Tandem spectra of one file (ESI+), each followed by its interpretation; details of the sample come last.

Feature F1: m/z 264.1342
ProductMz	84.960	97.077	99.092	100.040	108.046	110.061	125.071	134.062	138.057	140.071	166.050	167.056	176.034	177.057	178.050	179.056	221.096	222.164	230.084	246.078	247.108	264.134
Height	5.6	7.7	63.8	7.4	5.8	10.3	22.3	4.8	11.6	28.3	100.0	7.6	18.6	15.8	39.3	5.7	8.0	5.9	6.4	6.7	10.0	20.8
assignment	-	C5H9N2+	C5H11N2+	C4H6NO2+	-	-	C6H9N2O+	-	-	C7H10NO2+	C8H8NO3+	-	C9H6NO3+	C13H7N+•	C9H8NO3+	-	-	-	-	-	C13H15N2O3+	C13H18N3O3+ (precursor)
ID: C13H18N3O3+; most likely C13H17N3O3 as [M+H]+. No structure assigned. (p = 0.84). Retention time: 61 s.

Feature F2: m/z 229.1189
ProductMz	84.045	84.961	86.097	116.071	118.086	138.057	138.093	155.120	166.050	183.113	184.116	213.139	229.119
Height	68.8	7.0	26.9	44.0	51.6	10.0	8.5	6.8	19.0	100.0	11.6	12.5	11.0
assignment	C4H6NO+	-	C5H12N+	C5H10NO2+	C5H12NO2+	-	-	-	-	C9H15N2O2+	-	-	C10H17N2O4+ (precursor)
ID: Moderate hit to Pyroglutamylvaline, CC(C)C(NC(=O)C1CCC(=O)N1)C(=O)O; C10H16N2O4 as [M+H]+. The formula is firmer than the structure. Belongs to Organic acids and derivatives > Carboxylic acids and derivatives. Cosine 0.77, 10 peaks. Retention time: 58 s.

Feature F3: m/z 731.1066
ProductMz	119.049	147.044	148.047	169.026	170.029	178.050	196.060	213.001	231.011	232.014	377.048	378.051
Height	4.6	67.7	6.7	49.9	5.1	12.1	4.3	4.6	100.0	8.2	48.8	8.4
assignment	C8H7O+	C9H7O2+	-	C9H6NaO2+	-	-	-	C6H6NaO7+	C6H8NaO8+	-	C15H14NaO10+	-
ID: Composition C30H28NaO20+; not identified further. (p = 0.95). Retention time: 115 s.
Candidates for C15H14O10 [2M+Na]+, with the chance of each: O=C(O)CC(O)(C(=O)O)C(OC(=O)C=Cc1ccc(O)cc1)C(=O)O, p=0.23; not listed, p=0.77

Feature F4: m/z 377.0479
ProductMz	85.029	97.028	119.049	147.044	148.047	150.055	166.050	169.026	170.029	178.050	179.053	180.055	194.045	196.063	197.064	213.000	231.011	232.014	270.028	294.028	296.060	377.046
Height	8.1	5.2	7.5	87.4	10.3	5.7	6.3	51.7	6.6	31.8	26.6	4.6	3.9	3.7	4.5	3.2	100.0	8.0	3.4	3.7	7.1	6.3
assignment	C4H5O2+	C5H5O2+	C8H7O+	C9H7O2+	-	-	-	C9H6NaO2+	-	-	-	-	-	-	-	-	C6H8NaO8+	-	-	-	-	C15H14NaO10+ (precursor)
ID: C15H14NaO10+; most likely C15H14O10 as [M+Na]+. No structure assigned. (p = 1.00). Retention time: 117 s.
Candidates for C15H14O10 [M+Na]+, with the chance of each: O=C(O)CC(O)(C(=O)O)C(OC(=O)C=Cc1ccc(O)cc1)C(=O)O, p=0.44; not listed, p=0.56

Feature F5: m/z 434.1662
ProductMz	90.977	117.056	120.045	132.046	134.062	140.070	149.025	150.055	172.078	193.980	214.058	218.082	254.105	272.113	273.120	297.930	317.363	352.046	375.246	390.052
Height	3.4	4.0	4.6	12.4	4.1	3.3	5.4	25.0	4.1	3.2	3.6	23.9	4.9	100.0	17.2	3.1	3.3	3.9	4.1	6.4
assignment	-	-	C7H6NO+	-	-	-	-	C8H8NO2+	-	-	-	C12H12NO3+	-	C12H18NO6+	C12H19NO6+•	-	-	-	-	-
ID: C18H28NO11+; most likely C18H27NO11 as [M+H]+. No structure assigned. (p = 0.97). Retention time: 68 s.
Candidates for C18H27NO11 [M+H]+, with the chance of each: O=C(O)c1ccccc1NCC(O)C(OC1OC(CO)C(O)C(O)C1O)C(O)CO (in silico), p=0.11; O=C(O)c1ccccc1NCC(O)C(O)C(O)COC1OC(CO)C(O)C(O)C1O (in silico), p=0.06; O=C(O)c1ccccc1NCC(O)C(O)C(CO)OC1OC(CO)C(O)C(O)C1O (in silico), p=0.03; not listed, p=0.80

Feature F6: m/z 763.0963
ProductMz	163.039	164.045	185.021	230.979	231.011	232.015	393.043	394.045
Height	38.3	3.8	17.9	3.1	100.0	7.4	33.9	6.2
assignment	C9H7O3+	-	C9H6NaO3+	-	C6H8NaO8+	-	C15H14NaO11+	-
ID: Composition C30H28NaO22+; not identified further. (p = 0.93). Retention time: 95 s.
Candidates for C15H14O11 [2M+Na]+, with the chance of each: 2-O-Caffeoylhydroxycitric acid, O=C(O)CC(O)(C(=O)O)C(OC(=O)C=Cc1ccc(O)c(O)c1)C(=O)O, p=0.30; not listed, p=0.70

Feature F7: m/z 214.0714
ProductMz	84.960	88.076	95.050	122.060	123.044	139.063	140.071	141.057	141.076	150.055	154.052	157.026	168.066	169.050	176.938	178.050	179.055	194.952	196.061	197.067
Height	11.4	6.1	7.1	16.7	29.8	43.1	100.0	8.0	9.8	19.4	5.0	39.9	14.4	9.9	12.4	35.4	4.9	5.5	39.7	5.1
assignment	-	-	C6H7O+	C7H8NO+	C7H7O2+	C7H9NO2+•	C7H10NO2+	-	-	C8H8NO2+	-	-	C8H10NO3+	C8H9O4+	-	C9H8NO3+	-	-	C9H10NO4+	-
ID: C9H12NO5+; most likely C9H11NO5 as [M+H]+. No structure assigned. (p = 0.96). Retention time: 90 s.

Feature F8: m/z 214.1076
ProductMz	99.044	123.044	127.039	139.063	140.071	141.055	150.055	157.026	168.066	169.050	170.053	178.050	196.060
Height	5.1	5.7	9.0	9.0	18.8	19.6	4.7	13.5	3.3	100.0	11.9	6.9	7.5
assignment	C5H7O2+	C7H7O2+	C6H7O3+	-	-	C7H9O3+	C8H8NO2+	-	-	C8H9O4+	-	-	-
ID: Composition C10H16NO4+; not identified further. (p = 1.00). Retention time: 79 s.
Candidates for C10H12O4 [M+NH4]+, with the chance of each: Maltyl isobutyrate, Cc1occc(=O)c1OC(=O)C(C)C, p=0.22; not listed, p=0.78

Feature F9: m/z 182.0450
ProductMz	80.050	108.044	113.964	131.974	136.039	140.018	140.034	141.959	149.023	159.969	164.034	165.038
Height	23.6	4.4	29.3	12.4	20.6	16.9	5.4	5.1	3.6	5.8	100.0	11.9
assignment	C5H6N+	C6H6NO+	-	-	C7H6NO2+	-	C6H6NO3+	-	-	-	C8H6NO3+	-
ID: C8H8NO4+; most likely C8H7NO4 as [M+H]+. No structure assigned. (p = 0.99). Retention time: 108 s.
Candidates for C8H7NO4 [M+H]+, with the chance of each: DIBOA, O=C1C(O)Oc2ccccc2N1O, p=0.10; 4-aminophthalic acid, Nc1ccc(C(=O)O)c(C(=O)O)c1, p=0.08; 3-Aminophthalic acid, Nc1cccc(C(=O)O)c1C(=O)O, p=0.04; not listed, p=0.78

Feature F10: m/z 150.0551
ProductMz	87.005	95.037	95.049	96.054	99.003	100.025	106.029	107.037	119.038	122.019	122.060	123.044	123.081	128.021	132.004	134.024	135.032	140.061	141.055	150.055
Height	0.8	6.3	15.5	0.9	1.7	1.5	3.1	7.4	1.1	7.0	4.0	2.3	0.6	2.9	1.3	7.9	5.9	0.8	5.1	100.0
assignment	-	C5H5NO+•	C6H7O+	-	-	-	C6H4NO+	C6H5NO+•	-	-	C7H8NO+	C7H7O2+	-	-	-	C7H4NO2+	C7H5NO2+•	-	-	C8H8NO2+ (precursor)
ID: Composition C8H8NO2+; not identified further. May be an in-source fragment. (p = 1.00). Retention time: 118 s.

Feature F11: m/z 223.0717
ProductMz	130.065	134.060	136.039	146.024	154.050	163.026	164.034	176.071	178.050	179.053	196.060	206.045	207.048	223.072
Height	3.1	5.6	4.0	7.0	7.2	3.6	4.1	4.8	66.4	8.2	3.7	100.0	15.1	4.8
assignment	-	C8H8NO+	-	-	C7H8NO3+	-	C8H6NO3+	-	C9H8NO3+	-	-	C10H8NO4+	-	C10H11N2O4+ (precursor)
ID: Composition C10H11N2O4+; not identified further. (p = 0.99). Retention time: 106 s.

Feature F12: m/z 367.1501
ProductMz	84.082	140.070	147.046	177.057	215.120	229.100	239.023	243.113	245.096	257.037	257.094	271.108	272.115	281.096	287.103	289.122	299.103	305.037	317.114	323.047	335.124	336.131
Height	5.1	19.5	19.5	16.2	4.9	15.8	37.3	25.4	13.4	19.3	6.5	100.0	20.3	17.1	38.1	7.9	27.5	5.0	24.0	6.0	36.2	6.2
assignment	-	C7H10NO2+	-	C13H7N+•	-	-	-	C14H15N2O2+	-	-	-	C15H15N2O3+	C15H16N2O3+•	-	C15H15N2O4+	-	C16H15N2O4+	-	C16H17N2O5+	-	C16H19N2O6+	-
ID: C17H23N2O7+; most likely C17H22N2O7 as [M+H]+. No structure assigned. (p = 0.94). Retention time: 112 s.

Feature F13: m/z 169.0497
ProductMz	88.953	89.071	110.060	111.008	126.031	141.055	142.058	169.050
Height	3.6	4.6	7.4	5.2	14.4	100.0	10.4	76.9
assignment	-	-	-	C5H3O3+	C6H6O3+•	C7H9O3+	-	C8H9O4+ (precursor)
ID: C8H9O4+; most likely C8H8O4 as [M+H]+. No structure assigned. Likely class: Organooxygen compounds. (p = 0.99). Retention time: 76 s.
Candidates for C8H8O4 [M+H]+, with the chance of each: 2,6-Dimethoxyquinone, COC1=CC(=O)C=C(OC)C1=O, p=0.30; 2,5-Dimethoxy-1,4-benzoquinone, COC1=CC(=O)C(OC)=CC1=O, p=0.17; 4,5-dimethoxycyclohexa-3,5-diene-1,2-dione, COC1=CC(=O)C(=O)C=C1OC, p=0.16; 3,5-dimethoxycyclohexa-3,5-diene-1,2-dione, COC1=CC(=O)C(=O)C(OC)=C1, p=0.08; 2,3-Dimethoxy-1,4-benzoquinone, COC1=C(OC)C(=O)C=CC1=O, p=0.07; not listed, p=0.22

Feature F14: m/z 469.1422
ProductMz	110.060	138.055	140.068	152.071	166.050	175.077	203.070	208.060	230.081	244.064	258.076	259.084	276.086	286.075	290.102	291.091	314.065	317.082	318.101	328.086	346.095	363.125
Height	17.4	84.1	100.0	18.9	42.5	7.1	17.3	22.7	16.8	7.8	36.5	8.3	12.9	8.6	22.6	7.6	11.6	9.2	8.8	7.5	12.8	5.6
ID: Unassigned. Retention time: 72 s.

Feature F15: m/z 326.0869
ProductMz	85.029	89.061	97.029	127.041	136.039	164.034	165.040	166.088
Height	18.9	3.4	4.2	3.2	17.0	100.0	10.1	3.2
assignment	C4H5O2+	-	C5H5O2+	-	C7H6NO2+	C8H6NO3+	-	-
ID: Composition C14H16NO8+; not identified further. (p = 1.00). Retention time: 80 s.

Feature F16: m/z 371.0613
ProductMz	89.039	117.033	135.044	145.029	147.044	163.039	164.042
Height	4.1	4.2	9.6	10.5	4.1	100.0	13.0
assignment	C7H5+	C8H5O+	C8H7O2+	C9H5O2+	C9H7O2+	C9H7O3+	-
ID: C15H15O11+; most likely C15H14O11 as [M+H]+. No structure assigned. (p = 0.98). Retention time: 94 s.
Candidates for C15H14O11 [M+H]+, with the chance of each: 2-O-Caffeoylhydroxycitric acid, O=C(O)CC(O)(C(=O)O)C(OC(=O)C=Cc1ccc(O)c(O)c1)C(=O)O, p=0.17; not listed, p=0.83

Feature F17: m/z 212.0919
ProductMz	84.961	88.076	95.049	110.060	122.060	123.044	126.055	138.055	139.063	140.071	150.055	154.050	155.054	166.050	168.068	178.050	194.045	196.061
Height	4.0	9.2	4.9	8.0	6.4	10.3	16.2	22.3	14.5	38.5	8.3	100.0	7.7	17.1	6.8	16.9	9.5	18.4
assignment	-	C4H10NO+	C6H7O+	C6H8NO+	C7H8NO+	C7H7O2+	C6H8NO2+	C7H8NO2+	C7H9NO2+•	C7H10NO2+	C8H8NO2+	C7H8NO3+	-	C8H8NO3+	-	C9H8NO3+	-	C9H10NO4+
ID: Composition C10H14NO4+; not identified further. (p = 0.99). Retention time: 92 s.

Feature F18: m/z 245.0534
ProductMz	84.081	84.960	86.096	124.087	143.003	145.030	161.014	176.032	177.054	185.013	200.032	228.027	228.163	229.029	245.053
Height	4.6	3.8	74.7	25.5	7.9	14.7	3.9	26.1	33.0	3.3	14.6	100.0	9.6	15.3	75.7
assignment	-	-	-	-	-	-	-	C7H7NNaO3+	C10H9O3+	-	C9H7NNaO3+	C10H7NNaO4+	-	-	C10H10N2NaO4+ (precursor)
ID: Composition C10H10N2NaO4+; not identified further. This ion alone may not settle the call. (p = 0.97). Retention time: 107 s.

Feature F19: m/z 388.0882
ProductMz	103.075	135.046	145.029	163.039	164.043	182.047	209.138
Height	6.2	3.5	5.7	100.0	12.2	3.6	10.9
assignment	C5H11O2+	-	C9H5O2+	C9H7O3+	-	-	-
ID: Composition C15H18NO11+; not identified further. (p = 0.99). Retention time: 75 s.

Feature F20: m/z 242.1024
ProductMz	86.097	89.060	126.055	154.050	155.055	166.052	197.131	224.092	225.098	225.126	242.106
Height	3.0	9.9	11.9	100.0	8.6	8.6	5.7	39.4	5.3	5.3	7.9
assignment	-	C4H9O2+	C6H8NO2+	C7H8NO3+	-	-	-	C11H14NO4+	-	-	-
ID: C11H16NO5+; most likely C11H15NO5 as [M+H]+. No structure assigned. (p = 0.95). Retention time: 72 s.

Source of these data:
Organism: Zea mays with Bacillus subtilis
Acquired on: Q-Exactive
Preparation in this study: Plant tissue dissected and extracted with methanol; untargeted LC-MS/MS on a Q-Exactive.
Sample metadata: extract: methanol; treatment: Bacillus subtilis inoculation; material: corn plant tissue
Title: Corn-Bacillus Interaction V
Tags: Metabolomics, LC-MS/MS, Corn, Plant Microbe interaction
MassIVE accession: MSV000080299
